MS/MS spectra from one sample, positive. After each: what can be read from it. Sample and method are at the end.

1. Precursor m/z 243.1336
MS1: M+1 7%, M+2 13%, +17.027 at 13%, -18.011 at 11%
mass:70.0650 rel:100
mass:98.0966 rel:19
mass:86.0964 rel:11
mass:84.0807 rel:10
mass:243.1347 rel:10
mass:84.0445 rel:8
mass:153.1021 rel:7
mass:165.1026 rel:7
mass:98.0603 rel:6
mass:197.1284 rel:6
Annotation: C11H19N2O4+; most likely C11H18N2O4 as [M+H]+. No structure assigned. Class: Carboxylic acids and derivatives. Estimated probability 0.94. Retention time: 6.5 min. CE 50.
Fragment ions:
  70.0650: C4H8N+ loss of C7H11NO4
  84.0445: C4H6NO+ loss of C7H13NO3
  84.0807: C5H10N+ loss of C6H9NO4
  86.0964: C5H12N+ loss of C6H7NO4
  98.0603: C5H8NO+ loss of C6H11NO3
  98.0966: C6H12N+ loss of C5H7NO4
  153.1021: C8H13N2O+ loss of C3H6O3
  165.1026: C9H13N2O+ loss of C2H6O3
  197.1284: C10H17N2O2+ loss of CH2O2
  243.1347: C11H19N2O4+ (precursor)

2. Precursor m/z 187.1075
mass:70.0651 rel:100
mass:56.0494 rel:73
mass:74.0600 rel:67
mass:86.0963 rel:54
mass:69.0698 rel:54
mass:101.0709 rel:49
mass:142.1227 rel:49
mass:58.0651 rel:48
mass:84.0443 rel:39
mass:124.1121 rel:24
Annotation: Composition C8H15N2O3+; not identified further. Possibly formed in the source. Estimated probability 0.96. Retention time: 6.5 min. CE 50.
Fragment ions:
  56.0494: C3H6N+ loss of C5H9NO3
  58.0651: C3H8N+ loss of C5H7NO3
  69.0698: C5H9+ loss of C3H6N2O3
  70.0651: C4H8N+ loss of C4H7NO3
  74.0600: C3H8NO+ loss of C5H7NO2
  84.0443: C4H6NO+ loss of C4H9NO2
  86.0963: C5H12N+ loss of C3H3NO3
  101.0709: C4H9N2O+ loss of C4H6O2

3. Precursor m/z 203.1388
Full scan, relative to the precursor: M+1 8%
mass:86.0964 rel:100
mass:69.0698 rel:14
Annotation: C9H19N2O3+; most likely C9H18N2O3 as [M+H]+. No structure assigned. Estimated probability 0.99. Retention time: 6.5 min. CE 50.
Fragment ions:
  69.0698: C5H9+ loss of C4H10N2O3
  86.0964: C5H12N+ loss of C4H7NO3
Chance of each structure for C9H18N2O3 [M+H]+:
  Ala-Ile, CCC(C)C(NC(=O)C(C)N)C(=O)O: 0.24
  Ala-Leu, CC(C)CC(NC(=O)C(C)N)C(=O)O: 0.04
  none of these: 0.72

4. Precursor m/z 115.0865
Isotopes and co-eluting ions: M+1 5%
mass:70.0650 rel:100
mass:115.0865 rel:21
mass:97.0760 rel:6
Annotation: Composition C5H11N2O+; not identified further. Possibly formed in the source. Estimated probability 1.00. Retention time: 6.5 min. CE 50.
Fragment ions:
  70.0650: C4H8N+ loss of CH3NO
  97.0760: C5H9N2+ loss of H2O
  115.0865: C5H11N2O+ (precursor)

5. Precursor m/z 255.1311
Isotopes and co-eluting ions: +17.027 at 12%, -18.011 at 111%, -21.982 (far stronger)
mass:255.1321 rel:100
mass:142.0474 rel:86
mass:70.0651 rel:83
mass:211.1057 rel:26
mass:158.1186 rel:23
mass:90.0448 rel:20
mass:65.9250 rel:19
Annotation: C10H20N2NaO4+; most likely C10H20N2O4 as [M+Na]+. No structure assigned. Estimated probability 0.93. Retention time: 6.5 min. CE 50.
Fragment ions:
  70.0651: C4H8N+ loss of C6H12NNaO4
  142.0474: C4H9NNaO3+ loss of C6H11NO
  211.1057: C8H16N2NaO3+ loss of C2H4O
  255.1321: C10H20N2NaO4+ (precursor)
Chance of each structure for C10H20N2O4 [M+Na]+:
  Ile-Thr, CCC(C)C(N)C(=O)NC(C(=O)O)C(C)O: 0.09
  Threonylleucine, CC(C)CC(NC(=O)C(N)C(C)O)C(=O)O: 0.04
  Thr-Ile, CCC(C)C(NC(=O)C(N)C(C)O)C(=O)O: 0.03
  none of these: 0.84

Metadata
Sample origin: Escherichia coli
Acquired on: Thermo Orbitrap Exploris 240
Sample metadata: strain: clinical isolate; time: 2 h; dose: 4x MIC; material: culture supernatant
Study: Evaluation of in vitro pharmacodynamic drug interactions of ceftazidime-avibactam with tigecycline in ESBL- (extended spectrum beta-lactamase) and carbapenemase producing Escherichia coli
